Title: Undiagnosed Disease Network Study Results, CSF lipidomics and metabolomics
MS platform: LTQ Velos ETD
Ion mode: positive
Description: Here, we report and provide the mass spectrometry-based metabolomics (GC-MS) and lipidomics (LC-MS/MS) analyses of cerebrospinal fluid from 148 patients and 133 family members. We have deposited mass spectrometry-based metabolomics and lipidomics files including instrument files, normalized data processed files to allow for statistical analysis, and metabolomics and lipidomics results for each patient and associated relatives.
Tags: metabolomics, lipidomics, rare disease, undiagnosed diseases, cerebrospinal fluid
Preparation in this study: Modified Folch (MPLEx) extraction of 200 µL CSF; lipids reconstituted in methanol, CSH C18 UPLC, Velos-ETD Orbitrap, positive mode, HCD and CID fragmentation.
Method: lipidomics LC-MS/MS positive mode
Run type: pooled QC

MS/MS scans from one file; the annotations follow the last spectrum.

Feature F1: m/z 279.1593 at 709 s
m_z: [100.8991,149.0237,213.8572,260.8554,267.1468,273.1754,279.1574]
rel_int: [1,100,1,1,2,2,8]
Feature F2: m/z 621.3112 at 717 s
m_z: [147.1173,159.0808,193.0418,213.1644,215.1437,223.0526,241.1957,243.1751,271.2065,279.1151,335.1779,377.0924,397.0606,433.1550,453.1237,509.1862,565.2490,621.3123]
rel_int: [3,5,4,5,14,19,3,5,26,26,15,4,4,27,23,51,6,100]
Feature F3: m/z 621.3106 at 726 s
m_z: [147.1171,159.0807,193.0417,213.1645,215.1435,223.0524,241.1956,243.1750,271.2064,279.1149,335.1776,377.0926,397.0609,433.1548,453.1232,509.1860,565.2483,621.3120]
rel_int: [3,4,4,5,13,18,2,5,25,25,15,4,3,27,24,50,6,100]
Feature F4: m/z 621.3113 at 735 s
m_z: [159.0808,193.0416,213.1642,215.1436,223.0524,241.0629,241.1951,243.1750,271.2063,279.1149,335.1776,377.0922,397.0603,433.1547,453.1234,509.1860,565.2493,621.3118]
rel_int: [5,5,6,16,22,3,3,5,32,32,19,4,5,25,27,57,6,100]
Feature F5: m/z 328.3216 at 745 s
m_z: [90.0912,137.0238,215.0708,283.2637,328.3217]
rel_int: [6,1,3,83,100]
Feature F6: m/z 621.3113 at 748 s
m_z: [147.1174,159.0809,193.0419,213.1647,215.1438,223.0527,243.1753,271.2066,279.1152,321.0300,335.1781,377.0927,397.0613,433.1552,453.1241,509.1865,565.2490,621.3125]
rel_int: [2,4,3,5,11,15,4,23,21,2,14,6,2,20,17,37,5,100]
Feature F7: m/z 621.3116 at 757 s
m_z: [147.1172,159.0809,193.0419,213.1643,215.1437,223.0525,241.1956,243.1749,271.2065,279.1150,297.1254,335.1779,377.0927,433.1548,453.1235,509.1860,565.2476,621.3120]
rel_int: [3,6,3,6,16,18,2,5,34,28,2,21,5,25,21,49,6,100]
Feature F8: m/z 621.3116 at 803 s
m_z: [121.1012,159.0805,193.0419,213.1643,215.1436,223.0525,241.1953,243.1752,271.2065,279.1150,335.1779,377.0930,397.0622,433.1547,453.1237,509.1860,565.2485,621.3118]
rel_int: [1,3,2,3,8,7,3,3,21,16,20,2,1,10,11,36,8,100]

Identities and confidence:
F1 (279.1593): C16H23O4+; most likely C16H22O4 as [M+H]+. No structure assigned.
Peaks:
149.0237 = C8H5O3+
279.1574 = precursor
Ranked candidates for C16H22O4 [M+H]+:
Octyl hydrogen phthalate, CCCCCCCCOC(=O)c1ccccc1C(=O)O, p=0.21
Dibutyl phthalate, CCCCOC(=O)c1ccccc1C(=O)OCCCC, p=0.07
Diisobutyl phthalate, CC(C)COC(=O)c1ccccc1C(=O)OCC(C)C, p=0.05
none of these, p=0.67
F2 (621.3112): C33H51O7P2+; most likely C33H50O7P2 as [M+H]+. No structure assigned.
Peaks:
147.1173 = C11H15+
159.0808 = C11H11O+
213.1644 = C16H21+
215.1437 = C15H19O+
223.0526 = C11H12O3P+
241.1957 = C18H25+
243.1751 = C17H23O+
271.2065 = C19H27O+
279.1151 = C15H20O3P+
335.1779 = C19H28O3P+
377.0924 = C15H23O7P2+
397.0606 = C17H19O7P2+
433.1550 = C19H31O7P2+
453.1237 = C21H27O7P2+
509.1862 = C25H35O7P2+
565.2490 = C29H43O7P2+ (loss of C4H8)
621.3123 = precursor
Ranked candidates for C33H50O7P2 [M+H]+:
CC(C)(C)c1ccc(OP2OCC3(CO2)COP(=O)(Oc2ccc(C(C)(C)C)cc2C(C)(C)C)OC3)c(C(C)(C)C)c1, p=0.30
CC(C)(C)c1ccc(OP2(=O)OCC3(CO2)COP(=O)(c2ccc(C(C)(C)C)cc2C(C)(C)C)OC3)c(C(C)(C)C)c1 (in silico), p=0.04
none of these, p=0.66
F3 (621.3106): C33H51O7P2+; most likely C33H50O7P2 as [M+H]+. No structure assigned.
Peaks:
147.1171 = C11H15+
159.0807 = C11H11O+
213.1645 = C16H21+
215.1435 = C15H19O+
223.0524 = C11H12O3P+
241.1956 = C18H25+
243.1750 = C17H23O+
271.2064 = C19H27O+
279.1149 = C15H20O3P+
335.1776 = C19H28O3P+
377.0926 = C15H23O7P2+
397.0609 = C17H19O7P2+
433.1548 = C19H31O7P2+
453.1232 = C21H27O7P2+
509.1860 = C25H35O7P2+
565.2483 = C29H43O7P2+ (loss of C4H8)
621.3120 = precursor
Ranked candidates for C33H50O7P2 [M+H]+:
CC(C)(C)c1ccc(OP2OCC3(CO2)COP(=O)(Oc2ccc(C(C)(C)C)cc2C(C)(C)C)OC3)c(C(C)(C)C)c1, p=0.30
CC(C)(C)c1ccc(OP2(=O)OCC3(CO2)COP(=O)(c2ccc(C(C)(C)C)cc2C(C)(C)C)OC3)c(C(C)(C)C)c1 (in silico), p=0.04
none of these, p=0.66
F4 (621.3113): C33H51O7P2+; most likely C33H50O7P2 as [M+H]+. No structure assigned.
Peaks:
159.0808 = C11H11O+
213.1642 = C16H21+
215.1436 = C15H19O+
223.0524 = C11H12O3P+
241.0629 = C11H14O4P+
241.1951 = C18H25+
243.1750 = C17H23O+
271.2063 = C19H27O+
279.1149 = C15H20O3P+
335.1776 = C19H28O3P+
377.0922 = C15H23O7P2+
397.0603 = C17H19O7P2+
433.1547 = C19H31O7P2+
453.1234 = C21H27O7P2+
509.1860 = C25H35O7P2+
565.2493 = C29H43O7P2+ (loss of C4H8)
621.3118 = precursor
Ranked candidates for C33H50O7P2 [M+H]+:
CC(C)(C)c1ccc(OP2OCC3(CO2)COP(=O)(Oc2ccc(C(C)(C)C)cc2C(C)(C)C)OC3)c(C(C)(C)C)c1, p=0.30
CC(C)(C)c1ccc(OP2(=O)OCC3(CO2)COP(=O)(c2ccc(C(C)(C)C)cc2C(C)(C)C)OC3)c(C(C)(C)C)c1 (in silico), p=0.04
none of these, p=0.66
F5 (328.3216): Ion formula C20H42NO2+; adduct and structure open.
Peaks:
90.0912 = C4H12NO+
283.2637 = C18H35O2+ (loss of C2H7N)
328.3217 = precursor
F6 (621.3113): C33H51O7P2+; most likely C33H50O7P2 as [M+H]+. No structure assigned. Class: Benzene and substituted derivatives.
Peaks:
147.1174 = C11H15+
159.0809 = C11H11O+
213.1647 = C16H21+
215.1438 = C15H19O+
223.0527 = C11H12O3P+
243.1753 = C17H23O+
271.2066 = C19H27O+
279.1152 = C15H20O3P+
321.0300 = C11H15O7P2+
335.1781 = C19H28O3P+
377.0927 = C15H23O7P2+
397.0613 = C17H19O7P2+
433.1552 = C19H31O7P2+
453.1241 = C21H27O7P2+
509.1865 = C25H35O7P2+
565.2490 = C29H43O7P2+ (loss of C4H8)
621.3125 = precursor
Ranked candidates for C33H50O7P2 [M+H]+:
CC(C)(C)c1ccc(OP2OCC3(CO2)COP(=O)(Oc2ccc(C(C)(C)C)cc2C(C)(C)C)OC3)c(C(C)(C)C)c1, p=0.30
CC(C)(C)c1ccc(OP2(=O)OCC3(CO2)COP(=O)(c2ccc(C(C)(C)C)cc2C(C)(C)C)OC3)c(C(C)(C)C)c1 (in silico), p=0.04
none of these, p=0.66
F7 (621.3116): C33H51O7P2+; most likely C33H50O7P2 as [M+H]+. No structure assigned.
Peaks:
147.1172 = C11H15+
159.0809 = C11H11O+
213.1643 = C16H21+
215.1437 = C15H19O+
223.0525 = C11H12O3P+
241.1956 = C18H25+
243.1749 = C17H23O+
271.2065 = C19H27O+
279.1150 = C15H20O3P+
297.1254 = C15H22O4P+
335.1779 = C19H28O3P+
377.0927 = C15H23O7P2+
433.1548 = C19H31O7P2+
453.1235 = C21H27O7P2+
509.1860 = C25H35O7P2+
565.2476 = C29H43O7P2+ (loss of C4H8)
621.3120 = precursor
Ranked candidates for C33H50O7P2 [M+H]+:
CC(C)(C)c1ccc(OP2OCC3(CO2)COP(=O)(Oc2ccc(C(C)(C)C)cc2C(C)(C)C)OC3)c(C(C)(C)C)c1, p=0.30
CC(C)(C)c1ccc(OP2(=O)OCC3(CO2)COP(=O)(c2ccc(C(C)(C)C)cc2C(C)(C)C)OC3)c(C(C)(C)C)c1 (in silico), p=0.04
none of these, p=0.66
F8 (621.3116): C33H51O7P2+; most likely C33H50O7P2 as [M+H]+. No structure assigned. Class: Benzene and substituted derivatives.
Peaks:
159.0805 = C11H11O+
213.1643 = C16H21+
215.1436 = C15H19O+
223.0525 = C11H12O3P+
241.1953 = C18H25+
243.1752 = C17H23O+
271.2065 = C19H27O+
279.1150 = C15H20O3P+
335.1779 = C19H28O3P+
377.0930 = C15H23O7P2+
433.1547 = C19H31O7P2+
453.1237 = C21H27O7P2+
509.1860 = C25H35O7P2+
565.2485 = C29H43O7P2+ (loss of C4H8)
621.3118 = precursor
Ranked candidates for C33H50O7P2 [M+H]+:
CC(C)(C)c1ccc(OP2OCC3(CO2)COP(=O)(Oc2ccc(C(C)(C)C)cc2C(C)(C)C)OC3)c(C(C)(C)C)c1, p=0.30
CC(C)(C)c1ccc(OP2(=O)OCC3(CO2)COP(=O)(c2ccc(C(C)(C)C)cc2C(C)(C)C)OC3)c(C(C)(C)C)c1 (in silico), p=0.04
none of these, p=0.66
